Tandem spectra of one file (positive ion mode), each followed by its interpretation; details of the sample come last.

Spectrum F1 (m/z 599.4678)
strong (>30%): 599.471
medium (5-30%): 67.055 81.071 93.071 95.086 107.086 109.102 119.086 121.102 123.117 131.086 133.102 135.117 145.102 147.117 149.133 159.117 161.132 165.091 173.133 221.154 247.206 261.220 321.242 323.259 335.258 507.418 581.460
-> The ion is C38H63O5+. Likely class: Glycerolipids. Elutes at 496 s.
Annotated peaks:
- m/z 67.055 C5H7+
- m/z 81.071 C6H9+
- m/z 93.071 C7H9+
- m/z 95.086 C7H11+
- m/z 107.086 C8H11+
- m/z 109.102 C8H13+
- m/z 119.086 C9H11+
- m/z 121.102 C9H13+
- m/z 123.117 C9H15+
- m/z 131.086 C10H11+
- m/z 133.102 C10H13+
- m/z 135.117 C10H15+
- m/z 145.102 C11H13+
- m/z 147.117 C11H15+
- m/z 149.133 C11H17+
- m/z 159.117 C12H15+
- m/z 161.132 C12H17+
- m/z 165.091 C10H13O2+
- m/z 173.133 C13H17+
- m/z 221.154 C14H21O2+
- m/z 247.206 C17H27O+
- m/z 261.220 C18H29O+
- m/z 321.242 C20H33O3+
- m/z 323.259 C20H35O3+
- m/z 335.258 C21H35O3+
- m/z 507.418 C35H55O2+ (C3H8O3 lost)
- m/z 581.460 C38H61O4+ (H2O lost)
- m/z 599.471 C38H63O5+ (precursor)

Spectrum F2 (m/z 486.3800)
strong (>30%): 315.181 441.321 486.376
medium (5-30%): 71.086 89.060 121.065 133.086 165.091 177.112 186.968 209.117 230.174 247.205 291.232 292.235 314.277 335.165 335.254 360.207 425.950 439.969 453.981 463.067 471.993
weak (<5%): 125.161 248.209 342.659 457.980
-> Ion C27H52NO6+, likely [M+NH4]+ of C27H48O6; structure open. Elutes at 447 s.
Annotated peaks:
- m/z 71.086 C5H11+
- m/z 121.065 C8H9O+
- m/z 165.091 C10H13O2+
- m/z 209.117 C12H17O3+
- m/z 230.174 C12H24NO3+
- m/z 247.205 C17H27O+
- m/z 315.181 C16H27O6+
- m/z 441.321 C25H45O6+ (C2H7N lost)
- m/z 486.376 C27H52NO6+ (precursor)

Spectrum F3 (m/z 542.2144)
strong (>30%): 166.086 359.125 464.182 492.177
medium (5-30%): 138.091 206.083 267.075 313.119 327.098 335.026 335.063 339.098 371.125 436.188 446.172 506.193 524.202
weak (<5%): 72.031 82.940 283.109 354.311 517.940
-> Ion C27H32N3O9+, likely [M+H]+ of C27H31N3O9; structure open. Elutes at 286 s.
Annotated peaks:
- m/z 138.091 C8H12NO+
- m/z 166.086 C9H12NO2+
- m/z 267.075 C15H11N2O3+
- m/z 283.109 C16H15N2O3+
- m/z 313.119 C17H17N2O4+
- m/z 327.098 C17H15N2O5+
- m/z 339.098 C18H15N2O5+
- m/z 359.125 C18H19N2O6+
- m/z 371.125 C19H19N2O6+
- m/z 436.188 C24H26N3O5+
- m/z 446.172 C25H24N3O5+ (C2H8O4 lost)
- m/z 464.182 C25H26N3O6+ (C2H6O3 lost)
- m/z 492.177 C26H26N3O7+ (CH6O2 lost)
- m/z 506.193 C27H28N3O7+ (2 H2O lost)
- m/z 524.202 C27H30N3O8+ (H2O lost)

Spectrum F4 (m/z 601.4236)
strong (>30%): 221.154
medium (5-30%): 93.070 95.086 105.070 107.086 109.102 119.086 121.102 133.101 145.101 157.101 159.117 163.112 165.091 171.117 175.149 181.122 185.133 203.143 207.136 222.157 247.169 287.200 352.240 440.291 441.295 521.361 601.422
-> The ion is C40H57O4+. Likely class: Prenol lipids. Elutes at 470 s.
Annotated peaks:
- m/z 93.070 C7H9+
- m/z 95.086 C7H11+
- m/z 105.070 C8H9+
- m/z 107.086 C8H11+
- m/z 109.102 C8H13+
- m/z 119.086 C9H11+
- m/z 121.102 C9H13+
- m/z 133.101 C10H13+
- m/z 145.101 C11H13+
- m/z 157.101 C12H13+
- m/z 159.117 C12H15+
- m/z 163.112 C11H15O+
- m/z 165.091 C10H13O2+
- m/z 171.117 C13H15+
- m/z 175.149 C13H19+
- m/z 181.122 C11H17O2+
- m/z 185.133 C14H17+
- m/z 203.143 C14H19O+
- m/z 221.154 C14H21O2+
- m/z 247.169 C16H23O2+
- m/z 287.200 C19H27O2+
- m/z 521.361 C34H49O4+ (C6H8 lost)
- m/z 601.422 C40H57O4+ (precursor)

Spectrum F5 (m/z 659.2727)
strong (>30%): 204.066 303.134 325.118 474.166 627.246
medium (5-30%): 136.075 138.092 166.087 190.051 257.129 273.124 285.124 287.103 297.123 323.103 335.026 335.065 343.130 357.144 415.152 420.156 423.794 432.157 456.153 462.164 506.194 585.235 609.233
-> Level 3: related to the [M+H]+ ion of Ep-PxB-6, C=CC1=C(C)C(=Cc2[nH]c(C3c4[nH]c(Cc5[nH]c(C=O)c(C)c5CCO)c(C)c4C(=O)C3C(=O)OC)c(CCC(=O)O)c2C)NC1=O, with +O (+15.9949 Da). So [M+H]+ of C35H38N4O9. Probably an extra oxygen (hydroxylated or oxidized form); the site is not known. The link is tentative. Elutes at 314 s.
Annotated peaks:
- m/z 136.075 C8H10NO+
- m/z 138.092 C8H12NO+
- m/z 166.087 C9H12NO2+
- m/z 190.051 C10H8NO3+
- m/z 204.066 C11H10NO3+
- m/z 273.124 C15H17N2O3+
- m/z 285.124 C16H17N2O3+
- m/z 287.103 C15H15N2O4+
- m/z 297.123 C17H17N2O3+
- m/z 303.134 C16H19N2O4+
- m/z 323.103 C18H15N2O4+
- m/z 325.118 C18H17N2O4+
- m/z 343.130 C18H19N2O5+
- m/z 357.144 C19H21N2O5+
- m/z 415.152 C21H23N2O7+
- m/z 420.156 C23H22N3O5+
- m/z 432.157 C24H22N3O5+
- m/z 474.166 C26H24N3O6+
- m/z 506.194 C27H28N3O7+
- m/z 585.235 C32H33N4O7+ (C3H6O2 lost)
- m/z 609.233 C34H33N4O7+ (CH6O2 lost)
- m/z 627.246 C34H35N4O8+ (CH4O lost)

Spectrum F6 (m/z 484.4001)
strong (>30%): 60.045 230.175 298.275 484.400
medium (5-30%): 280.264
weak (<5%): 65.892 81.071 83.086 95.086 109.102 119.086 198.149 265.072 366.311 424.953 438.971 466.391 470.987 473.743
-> Tentative composition C28H54NO5+. Elutes at 451 s.
Annotated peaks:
- m/z 60.045 C2H6NO+
- m/z 95.086 C7H11+
- m/z 109.102 C8H13+
- m/z 119.086 C9H11+
- m/z 198.149 C11H20NO2+
- m/z 230.175 C12H24NO3+
- m/z 280.264 C18H34NO+
- m/z 298.275 C18H36NO2+
- m/z 466.391 C28H52NO4+ (H2O lost)
- m/z 484.400 C28H54NO5+ (precursor)
Ranked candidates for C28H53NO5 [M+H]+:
- 2-(nonanoylamino)nonadecanedioic acid, CCCCCCCCC(=O)NC(CCCCCCCCCCCCCCCCC(=O)O)C(=O)O 0.10
- none of these 0.90

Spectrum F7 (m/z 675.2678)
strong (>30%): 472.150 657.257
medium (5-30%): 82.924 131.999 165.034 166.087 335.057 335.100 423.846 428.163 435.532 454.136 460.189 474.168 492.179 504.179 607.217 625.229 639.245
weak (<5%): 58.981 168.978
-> Ion C35H39N4O10+, likely [M+H]+ of C35H38N4O10; structure open. Likely class: Tetrapyrroles and derivatives. Elutes at 338 s.
Annotated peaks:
- m/z 166.087 C9H12NO2+
- m/z 335.100 C14H15N4O6+
- m/z 454.136 C23H22N2O8+•
- m/z 472.150 C26H22N3O6+
- m/z 474.168 C26H24N3O6+
- m/z 625.229 C34H33N4O8+ (CH6O2 lost)
- m/z 639.245 C35H35N4O8+ (2 H2O lost)
- m/z 657.257 C35H37N4O9+ (H2O lost)

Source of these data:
Species: Coreopsis lanceolata
Instrument: Orbitrap Fusion
Study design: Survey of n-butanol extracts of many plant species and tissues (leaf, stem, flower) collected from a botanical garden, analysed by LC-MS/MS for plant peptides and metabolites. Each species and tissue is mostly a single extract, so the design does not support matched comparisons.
Material: stem
Setting: botanical garden, adult live plants
Study: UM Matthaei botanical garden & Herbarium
Keywords: Plant peptides
